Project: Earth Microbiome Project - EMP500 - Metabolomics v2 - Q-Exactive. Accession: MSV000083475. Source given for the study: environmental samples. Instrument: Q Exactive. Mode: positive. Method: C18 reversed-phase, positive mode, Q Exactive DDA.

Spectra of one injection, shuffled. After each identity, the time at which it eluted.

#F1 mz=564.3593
[(221.137 3) C10H21O5+;(177.112 14) C8H17O4+;(133.086 61) C6H13O3+;(131.070 5) C6H11O3+;(107.070 3);(89.060 100) C4H9O2+;(87.044 11) C4H7O2+]
#F2 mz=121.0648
[(121.065 100) precursor;(105.070 1);(105.045 3);(103.054 34) C8H7+ (H2O lost);(95.049 17) C6H7O+ (C2H2 lost);(93.070 46) C7H9+ (CO lost);(91.054 27) C7H7+ (CH2O lost);(88.952 1);(70.942 1);(62.929 1);(55.018 1);(53.039 3) C4H5+ (C4H4O lost)]
#F3 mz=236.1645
[(236.164 54) precursor;(127.111 14) C8H15O+ (C6H7NO lost);(110.060 100) C6H8NO+ (C8H14O lost);(95.049 34) C6H7O+ (C8H15NO lost);(83.049 31) C5H7O+ (C9H15NO lost);(82.065 18) C5H8N+ (C9H14O2 lost);(57.070 38) C4H9+ (C10H13NO2 lost);(52.083 6)]
#F4 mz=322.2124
[(322.212 100) precursor;(237.160 64) C13H21N2O2+ (C4H7NO lost);(152.107 41) C9H14NO+ (C8H14N2O2 lost);(124.076 2);(98.060 51) C5H8NO+;(70.065 2)]
#F5 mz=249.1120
[(249.112 100) precursor;(189.091 9) C12H13O2+ (C2H4O2 lost);(187.075 20) C12H11O2+ (C2H6O2 lost);(159.080 28) C11H11O+ (C3H6O3 lost);(131.085 10) C10H11+ (C4H6O4 lost);(129.070 15) C10H9+ (C4H8O4 lost);(100.872 5);(95.016 6)]
#F6 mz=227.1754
[(227.175 7) precursor;(209.165 19) C12H21N2O+ (H2O lost);(127.111 6) C8H15O+ (C4H8N2O lost);(101.071 100) C4H9N2O+ (C8H14O lost);(90.977 43);(73.076 13) C3H9N2+ (C9H14O2 lost);(57.070 20) C4H9+ (C8H14N2O2 lost)]
#F7 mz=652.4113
[(317.052 5);(177.113 13) C8H17O4+;(175.096 5) C8H15O4+;(138.084 5);(133.086 48) C6H13O3+;(131.071 6) C6H11O3+;(89.060 100) C4H9O2+;(87.044 11) C4H7O2+;(87.019 5)]
#F8 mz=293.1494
[(293.149 5) precursor;(179.071 10) C10H11O3+ (C5H10N2O lost);(137.060 100) C8H9O2+ (C7H12N2O2 lost);(115.087 41) C5H11N2O+ (C10H10O3 lost);(105.070 5) C8H9+ (C7H12N2O4 lost);(98.060 25) C5H8NO+ (C10H13NO3 lost);(72.081 5) C4H10N+]
#F9 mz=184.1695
[(184.169 100) precursor;(175.082 5);(127.112 7) C8H15O+ (C3H7N lost);(58.066 59) C3H8N+ (C8H14O lost);(57.070 30) C4H9+ (C7H13NO lost)]
#F10 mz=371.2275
[(371.228 3) precursor;(177.112 10) C8H17O4+ (C8H18O5 lost);(133.086 51) C6H13O3+;(107.070 2);(89.060 100) C4H9O2+;(87.044 5) C4H7O2+]
#F11 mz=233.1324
[(233.132 100) precursor;(218.109 17) C17H14+•;(211.003 4);(205.101 12) C16H13+ (C2H4 lost);(204.093 6) C16H12+•;(191.085 11) C15H11+ (C3H6 lost);(178.077 6) C14H10+•;(155.085 10) C12H11+ (C6H6 lost);(117.070 24) C9H9+ (C9H8 lost);(105.070 24) C8H9+ (C10H8 lost);(95.016 6);(91.054 50) C7H7+ (C11H10 lost);(77.973 3)]
#F12 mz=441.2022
[(265.154 32) C14H21N2O3+ (C10H8O3 lost);(248.127 3);(177.055 100) C10H9O3+ feruloyl acylium;(145.028 21) C9H5O2+;(89.108 2);(72.081 2)]
#F13 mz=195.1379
[(195.138 40) precursor;(177.127 22) C12H17O+ (H2O lost);(159.117 33) C12H15+ (2 H2O lost);(149.132 33) C11H17+ (CH2O2 lost);(136.047 60);(135.117 60) C10H15+ (C2H4O2 lost);(135.044 24);(133.101 25) C10H13+ (C2H6O2 lost);(131.085 21) C10H11+ (C2H8O2 lost);(121.101 13) C9H13+ (C3H6O2 lost);(117.070 11) C9H9+ (C3H10O2 lost);(107.085 20) C8H11+ (C4H8O2 lost);(95.086 39) C7H11+ (C5H8O2 lost);(93.070 55) C7H9+ (C5H10O2 lost);(91.054 31) C7H7+ (C5H12O2 lost);(84.960 22);(83.049 11) C5H7O+ (C7H12O lost);(81.070 100) C6H9+ (C6H10O2 lost);(79.054 21) C6H7+ (C6H12O2 lost);(69.070 15) C5H9+ (C7H10O2 lost);(67.055 45) C5H7+ (C7H12O2 lost);(58.066 17)]
#F14 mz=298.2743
[(298.274 100) precursor;(280.263 76) C18H34NO+ (H2O lost);(147.117 2);(135.117 2);(133.101 2);(123.117 3) C9H15+ (C9H21NO2 lost);(121.101 3) C9H13+ (C9H23NO2 lost);(119.086 2);(109.101 9) C8H13+ (C10H23NO2 lost);(107.085 3) C8H11+ (C10H25NO2 lost);(105.070 2);(97.101 8) C7H13+;(95.085 15) C7H11+;(93.070 2);(83.086 13) C6H11+;(81.070 15) C6H9+;(79.054 3);(69.070 17) C5H9+;(67.055 7) C5H7+;(57.070 2);(56.050 2);(55.055 9) C4H7+]
#F15 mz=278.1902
[(278.190 100) precursor;(233.132 45) C18H17+ (C2H7N lost);(218.108 6) C17H14+•;(207.116 2) C16H15+ (C4H9N lost);(205.101 7) C16H13+ (C4H11N lost);(204.093 2);(193.100 2) C15H13+ (C5H11N lost);(191.085 17) C15H11+ (C5H13N lost);(179.086 4) C14H11+ (C6H13N lost);(178.077 3);(155.085 8) C12H11+ (C8H13N lost);(141.070 2) C11H9+ (C9H15N lost);(129.070 3) C10H9+ (C10H15N lost);(117.070 29) C9H9+ (C11H15N lost);(105.070 32) C8H9+ (C12H15N lost);(91.054 38) C7H7+ benzyl/tropylium;(84.081 10) C5H10N+ (C15H14 lost);(58.066 4) C3H8N+ dimethyliminium]
#F16 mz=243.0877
[(243.088 100) precursor;(222.171 1);(216.077 18) C11H10N3O2+ (HCN lost);(200.081 4) C11H10N3O+ (HNCO lost);(198.067 2);(172.087 17) C10H10N3+ (C2HNO2 lost);(78.910 1);(75.925 2);(62.002 1) C4N+ (C8H11N3O2 lost);(50.076 1)]
#F17 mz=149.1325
[(149.132 100) precursor;(131.049 2);(121.101 16) C9H13+ (C2H4 lost);(121.064 3);(121.039 1);(121.028 11);(110.950 1);(107.085 41) C8H11+ (C3H6 lost);(105.033 2);(95.085 5) C7H11+ (C4H6 lost);(95.049 1);(93.070 43) C7H9+ (C4H8 lost);(91.054 2) C7H7+ (C4H10 lost);(83.085 2) C6H11+ (C5H6 lost);(81.070 41) C6H9+ (C5H8 lost);(79.054 14) C6H7+ (C5H10 lost);(69.070 8) C5H9+ (C6H8 lost);(68.899 1);(67.935 1);(67.055 19) C5H7+ (C6H10 lost);(65.039 3) C5H5+ (C6H12 lost);(55.055 3) C4H7+ (C7H10 lost)]
#F18 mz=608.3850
[(559.046 3);(476.933 3);(395.928 3);(178.150 3);(177.112 12) C8H17O4+;(133.086 55) C6H13O3+;(131.070 5) C6H11O3+;(107.070 3);(93.075 3);(89.060 100) C4H9O2+;(87.044 10) C4H7O2+;(63.026 2)]
#F19 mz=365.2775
[(365.277 100) precursor;(307.272 65) C17H36N2NaO+ (C2H2O2 lost);(285.716 3);(267.290 3);(262.214 42) C15H29NNaO+ (C4H9NO2 lost);(262.188 4);(240.232 29) C15H30NO+ (C4H8NNaO2 lost);(126.052 55) C4H9NNaO2+;(59.058 2)]
#F20 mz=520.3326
[(503.307 4) C22H47O12+ (NH3 lost);(177.112 14) C8H17O4+;(133.086 62) C6H13O3+;(107.070 3);(89.060 100) C4H9O2+;(87.044 10) C4H7O2+]
#F21 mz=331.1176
[(331.118 3) precursor;(313.107 13) C18H17O5+ (H2O lost);(295.096 11) C18H15O4+ (2 H2O lost);(280.073 3);(277.086 2);(165.055 10) C9H9O3+ (C9H10O3 lost);(161.060 6) C10H9O2+ (C8H10O4 lost);(149.060 100) C9H9O2+ (C9H10O4 lost);(123.044 16) C7H7O2+;(121.065 3)]
#F22 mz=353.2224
[(353.224 100) precursor;(338.142 7);(270.185 7) C18H24NO+ (C4H5NO lost);(268.169 26) C18H22NO+ (C4H7NO lost);(240.913 5);(236.107 6) C16H14NO+ (C6H15NO lost);(183.116 16) C14H15+ (C8H14N2O2 lost);(138.091 26) C8H12NO+;(131.086 29) C10H11+;(129.070 8) C10H9+;(126.091 14) C7H12NO+;(124.076 11) C7H10NO+;(112.076 6) C6H10NO+;(98.060 35) C5H8NO+;(86.060 6) C4H8NO+;(56.059 4)]
#F23 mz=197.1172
[(197.117 80) precursor;(187.162 6);(179.107 100) C11H15O2+ (H2O lost);(161.096 25) C11H13O+ (2 H2O lost);(143.039 6);(135.117 63) C10H15+ (CH2O3 lost);(133.101 37) C10H13+ (CH2O2 + H2O lost);(107.086 48) C8H11+ (C3H6O3 lost);(105.070 7) C8H9+ (C3H8O3 lost);(99.107 5);(93.070 7) C7H9+ (C4H8O3 lost);(80.968 5);(70.017 5)]
#F24 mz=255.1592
[(255.158 8) precursor;(195.138 100) C12H19O2+ (C2H4O2 lost);(193.158 6) C13H21O+ (CH2O3 lost);(191.143 4);(175.149 3);(167.143 10) C11H19O+ (C3H4O3 lost);(153.091 3);(151.148 12) C11H19+ (C3H4O4 lost);(151.112 3);(149.132 13) C11H17+ (C3H6O4 lost);(139.075 13) C8H11O2+ (C6H12O2 lost);(137.096 7) C9H13O+ (C5H10O3 lost);(135.081 4) C9H11O+ (C5H12O3 lost);(125.096 5) C8H13O+ (C6H10O3 lost);(123.117 3);(123.081 3);(111.080 2);(109.101 16) C8H13+ (C6H10O4 lost);(107.085 4);(95.085 6) C7H11+ (C7H12O4 lost);(83.086 3);(57.070 11) C4H9+ (C10H14O4 lost)]

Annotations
F1 (564.3593): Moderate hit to dodecaethylene glycol, OCCOCCOCCOCCOCCOCCOCCOCCOCCOCCOCCOCCO; C24H50O13 as [M+NH4]+. The formula is firmer than the structure. Compound class: Organic oxygen compounds / Organooxygen compounds. RT = 2.97 min
F2 (121.0648): Ion formula C8H9O+; adduct and structure open. Class: Benzene and substituted derivatives. Estimated probability 1.00. RT = 4.99 min
F3 (236.1645): C14H22NO2+; most likely C14H21NO2 as [M+H]+. No structure assigned. Estimated probability 0.94. RT = 4.56 min
F4 (322.2124): C17H28N3O3+; most likely C17H27N3O3 as [M+H]+. No structure assigned. RT = 2.51 min
F5 (249.1120): Ion formula C14H17O4+; adduct and structure open. Estimated probability 1.00. RT = 4.19 min
F6 (227.1754): C12H23N2O2+; most likely C12H22N2O2 as [M+H]+. No structure assigned. Class: Carboxylic acids and derivatives. Estimated probability 0.93. RT = 3.94 min
F7 (652.4113): Level 3: C28H58O15 | [M+NH4]+ | HO-PEG14-OH or isomer | OCCOCCOCCOCCOCCOCCOCCOCCOCCOCCOCCOCCOCCOCCO. RT = 3.13 min
F8 (293.1494): Ion formula C15H21N2O4+; adduct and structure open. Estimated probability 0.98. RT = 4.23 min
F9 (184.1695): C11H22NO+; most likely C11H21NO as [M+H]+. No structure assigned. Estimated probability 0.94. RT = 4.11 min
F10 (371.2275): Ion formula C16H35O9+; adduct and structure open. Class: Organooxygen compounds. Estimated probability 0.99. RT = 2.48 min
F11 (233.1324): Ion formula C18H17+; adduct and structure open. RT = 4.44 min
F12 (441.2022): [M+H]+ of C24H28N2O6: Diferuloyl putrescine, COc1cc(C=CC(=O)NCCCCNC(=O)C=Cc2ccc(O)c(OC)c2)ccc1O. Class: Cinnamic acids and derivatives. Estimated probability 0.94. RT = 3.69 min.
Candidates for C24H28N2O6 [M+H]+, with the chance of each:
Diferuloyl putrescine, COc1cc(C=CC(=O)NCCCCNC(=O)C=Cc2ccc(O)c(OC)c2)ccc1O, p=94%
other, p=6%
F13 (195.1379): Ion formula C12H19O2+; adduct and structure open. RT = 4.42 min
F14 (298.2743): Ion formula C18H36NO2+; adduct and structure open. Estimated probability 1.00. RT = 5.00 min
F15 (278.1902): Neutral formula C20H23N ([M+H]+); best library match Amitriptyline, SMILES CN(C)CCC=C1c2ccccc2CCc2ccccc21. (Dibenzocycloheptenes). RT = 4.44 min
F16 (243.0877): [M+H]+ of C12H10N4O2: lumichrome, Cc1cc2nc3[nH]c(=O)[nH]c(=O)c3nc2cc1C. Class: Pteridines and derivatives. RT = 3.27 min.
Candidates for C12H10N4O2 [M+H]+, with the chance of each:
lumichrome, Cc1cc2nc3[nH]c(=O)[nH]c(=O)c3nc2cc1C, p=93%
other, p=7%
F17 (149.1325): Ion formula C11H17+; adduct and structure open. RT = 4.76 min
F18 (608.3850): [M+NH4]+ of C26H54O14: HO-PEG13-OH, OCCOCCOCCOCCOCCOCCOCCOCCOCCOCCOCCOCCOCCO. Class: Organooxygen compounds. Estimated probability 0.96. RT = 3.06 min.
Candidates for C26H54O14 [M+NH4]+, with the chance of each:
HO-PEG13-OH, OCCOCCOCCOCCOCCOCCOCCOCCOCCOCCOCCOCCOCCO, p=96%
other, p=4%
F19 (365.2775): [M+Na]+ of C19H38N2O3: Lauramidopropyl betaine, CCCCCCCCCCCC(=O)NCCC[N+](C)(C)CC(=O)[O-], or an isomer much like it. Class: Carboxylic acids and derivatives. RT = 4.95 min.
Candidates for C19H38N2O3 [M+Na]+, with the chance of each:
Lauramidopropyl betaine, CCCCCCCCCCCC(=O)NCCC[N+](C)(C)CC(=O)[O-], p=94%
other, p=6%
F20 (520.3326): undecaethylene glycol, C22H46O12, [M+NH4]+, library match (level 2). SMILES O(CCOCCOCCOCCOCCO)CCOCCOCCOCCOCCOCCO. Belongs to Organooxygen compounds. RT = 2.88 min
F21 (331.1176): C18H19O6+; most likely C18H18O6 as [M+H]+. No structure assigned. Class: Furanoid lignans. RT = 3.03 min.
Candidates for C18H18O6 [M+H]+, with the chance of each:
3,4-bis[(3,4-dihydroxyphenyl)methyl]oxolan-2-one, O=C1OCC(Cc2ccc(O)c(O)c2)C1Cc1ccc(O)c(O)c1, p=13%
O=C1OCC(Cc2cc(O)cc(O)c2)C1Cc1cc(O)cc(O)c1 (in silico), p=6%
other, p=81%
F22 (353.2224): Ion formula C22H29N2O2+; adduct and structure open. RT = 4.49 min
F23 (197.1172): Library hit: Loliolide; C11H16O3; [M+H]+; CC1(C)CC(O)CC2(C)OC(=O)C=C12. Belongs to Organoheterocyclic compounds / Benzofurans. RT = 2.99 min
F24 (255.1592): Ion formula C14H23O4+; adduct and structure open. Estimated probability 0.99. RT = 4.80 min
